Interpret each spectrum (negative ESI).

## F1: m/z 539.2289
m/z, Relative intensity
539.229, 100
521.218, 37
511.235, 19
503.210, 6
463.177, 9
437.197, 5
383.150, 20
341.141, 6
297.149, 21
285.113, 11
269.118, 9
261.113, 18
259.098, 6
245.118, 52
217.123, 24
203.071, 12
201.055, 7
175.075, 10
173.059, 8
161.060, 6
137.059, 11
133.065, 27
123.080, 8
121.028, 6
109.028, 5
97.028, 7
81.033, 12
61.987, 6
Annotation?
Composition C30H35O9-; not identified further. Confidence 0.98. Energy setting: 27.5.
Peaks: 539.229: C30H35O9- (precursor) | 521.218: C30H33O8- (loss of H2O) | 511.235: C29H35O8- (loss of CO) | 503.210: C30H31O7- (loss of 2 H2O) | 463.177: C27H27O7- (loss of C3H8O2) | 437.197: C26H29O6- | 383.150: C22H23O6- | 341.141: C20H21O5- | 285.113: C17H17O4- | 269.118: C17H17O3- | 261.113: C15H17O4- | 259.098: C15H15O4- | 245.118: C15H17O3- | 217.123: C14H17O2- | 203.071: C12H11O3- | 201.055: C12H9O3- | 161.060: C10H9O2-

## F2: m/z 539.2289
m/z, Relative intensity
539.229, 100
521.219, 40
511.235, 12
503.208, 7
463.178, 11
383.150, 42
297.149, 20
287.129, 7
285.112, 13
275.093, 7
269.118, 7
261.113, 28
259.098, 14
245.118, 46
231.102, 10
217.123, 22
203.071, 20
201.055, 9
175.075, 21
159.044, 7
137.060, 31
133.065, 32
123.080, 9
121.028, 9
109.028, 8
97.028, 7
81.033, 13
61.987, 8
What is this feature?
Composition C30H35O9-; not identified further. Confidence 0.98. Energy setting: 27.5.
Peaks: 539.229: C30H35O9- (precursor) | 521.219: C30H33O8- (loss of H2O) | 511.235: C29H35O8- (loss of CO) | 503.208: C30H31O7- (loss of 2 H2O) | 463.178: C27H27O7- (loss of C3H8O2) | 383.150: C22H23O6- | 287.129: C17H19O4- | 275.093: C15H15O5- | 269.118: C17H17O3- | 261.113: C15H17O4- | 259.098: C15H15O4- | 245.118: C15H17O3- | 231.102: C14H15O3- | 217.123: C14H17O2- | 201.055: C12H9O3-

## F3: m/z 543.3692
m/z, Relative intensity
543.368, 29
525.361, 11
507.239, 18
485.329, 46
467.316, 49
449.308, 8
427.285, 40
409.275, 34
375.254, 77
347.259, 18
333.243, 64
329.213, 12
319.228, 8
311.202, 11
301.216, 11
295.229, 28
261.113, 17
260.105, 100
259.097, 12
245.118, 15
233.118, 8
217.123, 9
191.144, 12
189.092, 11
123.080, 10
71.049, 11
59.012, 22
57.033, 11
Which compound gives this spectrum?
Likely formula C33H52O6 ([M-H]-, ion C33H51O6-). Confidence 0.97. Energy setting: 27.5.
Peaks: 543.368: C33H51O6- (precursor) | 525.361: C33H49O5- (loss of H2O) | 485.329: C30H45O5- (loss of C3H6O) | 467.316: C30H43O4- (loss of C3H8O2) | 427.285: C27H39O4- | 409.275: C27H37O3- | 375.254: C23H35O4- | 347.259: C22H35O3- | 333.243: C21H33O3- | 329.213: C21H29O3- | 319.228: C20H31O3- | 311.202: C21H27O2- | 295.229: C18H31O3- | 261.113: C15H17O4- | 260.105: C15H16O4-• | 259.097: C15H15O4- | 245.118: C15H17O3- | 233.118: C14H17O3- | 217.123: C14H17O2- | 191.144: C13H19O- | 189.092: C12H13O2-

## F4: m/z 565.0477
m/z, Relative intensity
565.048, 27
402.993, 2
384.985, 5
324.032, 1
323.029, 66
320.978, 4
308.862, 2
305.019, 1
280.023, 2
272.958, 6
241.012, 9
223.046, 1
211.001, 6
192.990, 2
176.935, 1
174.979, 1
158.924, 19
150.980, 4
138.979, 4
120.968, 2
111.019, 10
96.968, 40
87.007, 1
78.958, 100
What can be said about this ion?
[M-H]-, C15H24N2O17P2, O=c1ccn(C2OC(COP(=O)(O)OP(=O)(O)OC3OC(CO)C(O)C(O)C3O)C(O)C2O)c(=O)[nH]1, Uridine diphosphate glucose [level 2] No standard was run, so an isomer is possible. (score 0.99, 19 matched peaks). Energy setting: 27.5.
Peaks: 565.048: C15H23N2O17P2- (precursor) | 384.985: C9H11N2O11P2- | 323.029: C9H12N2O9P- | 320.978: C6H11O11P2- | 305.019: C9H10N2O8P- | 280.023: C8H11NO8P- | 241.012: C6H10O8P- | 192.990: C5H6O6P- | 174.979: C5H4O5P- | 150.980: C3H4O5P-

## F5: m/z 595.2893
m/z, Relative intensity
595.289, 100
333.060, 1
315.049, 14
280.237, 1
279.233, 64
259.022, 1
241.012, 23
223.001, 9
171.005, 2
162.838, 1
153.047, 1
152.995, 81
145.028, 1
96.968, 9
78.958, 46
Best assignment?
[M-H]- of LPI 18:2, C27H49O12P (rule-based lipid annotation). Energy setting: 27.5.
Peaks: 595.289: C27H48O12P- (precursor) | 315.049: C9H16O10P- | 279.233: C18H31O2- | 241.012: C6H10O8P- | 223.001: C6H8O7P-

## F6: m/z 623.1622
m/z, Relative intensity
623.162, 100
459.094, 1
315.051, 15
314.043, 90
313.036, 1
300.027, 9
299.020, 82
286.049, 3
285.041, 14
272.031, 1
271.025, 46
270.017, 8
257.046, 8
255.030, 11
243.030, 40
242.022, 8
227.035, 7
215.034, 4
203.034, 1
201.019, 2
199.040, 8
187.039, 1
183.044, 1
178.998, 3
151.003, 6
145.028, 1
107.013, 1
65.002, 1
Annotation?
isorhamnetin-3-O-rutinoside, COc1cc(-c2oc3cc(O)cc(O)c3c(=O)c2OC2OC(COC3OC(C)C(O)C(O)C3O)C(O)C(O)C2O)ccc1O or a close isomer (C28H32O16, [M-H]-). Confidence 0.98. Energy setting: 27.5.
Chance of each structure for C28H32O16 [M-H]-: isorhamnetin-3-O-rutinoside, COc1cc(-c2oc3cc(O)cc(O)c3c(=O)c2OC2OC(COC3OC(C)C(O)C(O)C3O)C(O)C(O)C2O)ccc1O, p=0.49 | Isorhamnetin 3-O-neohesperidoside, COc1cc(-c2oc3cc(O)cc(O)c3c(=O)c2OC2OC(CO)C(O)C(O)C2OC2OC(C)C(O)C(O)C2O)ccc1O, p=0.08 | COc1cc(-c2oc3cc(O)cc(O)c3c(=O)c2OC2OC(CO)C(OC3OC(C)C(O)C(O)C3O)C(O)C2O)ccc1O, p=0.05 | none of these, p=0.38
Peaks: 623.162: C28H31O16- (precursor) | 315.051: C16H11O7- | 314.043: C16H10O7-• | 285.041: C15H9O6- | 257.046: C14H9O5- | 243.030: C13H7O5- | 227.035: C13H7O4- | 199.040: C12H7O3-

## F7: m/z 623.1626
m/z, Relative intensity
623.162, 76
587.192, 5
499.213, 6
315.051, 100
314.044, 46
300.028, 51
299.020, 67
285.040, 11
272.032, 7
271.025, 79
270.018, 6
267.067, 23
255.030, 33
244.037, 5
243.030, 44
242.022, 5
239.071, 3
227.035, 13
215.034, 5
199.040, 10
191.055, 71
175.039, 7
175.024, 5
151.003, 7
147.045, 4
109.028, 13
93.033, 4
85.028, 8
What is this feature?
isorhamnetin-3-O-rutinoside, COc1cc(-c2oc3cc(O)cc(O)c3c(=O)c2OC2OC(COC3OC(C)C(O)C(O)C3O)C(O)C(O)C2O)ccc1O or a close isomer (C28H32O16, [M-H]-). Confidence 0.97. Energy setting: 27.5.
Chance of each structure for C28H32O16 [M-H]-: isorhamnetin-3-O-rutinoside, COc1cc(-c2oc3cc(O)cc(O)c3c(=O)c2OC2OC(COC3OC(C)C(O)C(O)C3O)C(O)C(O)C2O)ccc1O, p=0.48 | Isorhamnetin 3-O-neohesperidoside, COc1cc(-c2oc3cc(O)cc(O)c3c(=O)c2OC2OC(CO)C(O)C(O)C2OC2OC(C)C(O)C(O)C2O)ccc1O, p=0.08 | COc1cc(-c2oc3cc(O)cc(O)c3c(=O)c2OC2OC(CO)C(OC3OC(C)C(O)C(O)C3O)C(O)C2O)ccc1O, p=0.05 | none of these, p=0.39
Peaks: 623.162: C28H31O16- (precursor) | 315.051: C16H11O7- | 314.044: C16H10O7-• | 300.028: C15H8O7-• | 285.040: C15H9O6- | 267.067: C16H11O4- | 243.030: C13H7O5- | 227.035: C13H7O4- | 199.040: C12H7O3- | 191.055: C7H11O6-

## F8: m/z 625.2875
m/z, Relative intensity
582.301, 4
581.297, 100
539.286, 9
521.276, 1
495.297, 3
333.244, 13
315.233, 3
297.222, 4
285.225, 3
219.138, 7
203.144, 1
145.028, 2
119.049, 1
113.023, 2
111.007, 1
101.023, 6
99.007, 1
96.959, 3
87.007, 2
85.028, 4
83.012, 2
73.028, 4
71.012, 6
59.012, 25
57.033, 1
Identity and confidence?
Likely formula C31H46O13 ([M-H]-, ion C31H45O13-). Confidence 0.98. Energy setting: 27.5.
Peaks: 581.297: C30H45O11- (loss of CO2) | 539.286: C28H43O10- (loss of C3H2O3) | 333.244: C21H33O3- | 297.222: C21H29O- | 219.138: C14H19O2-

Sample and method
Species named by the depositors: Ginkgo biloba
MS platform: Q Exactive
Data set: Reference metabolome of Ginkgo biloba, several tissues, redundant spectra removed
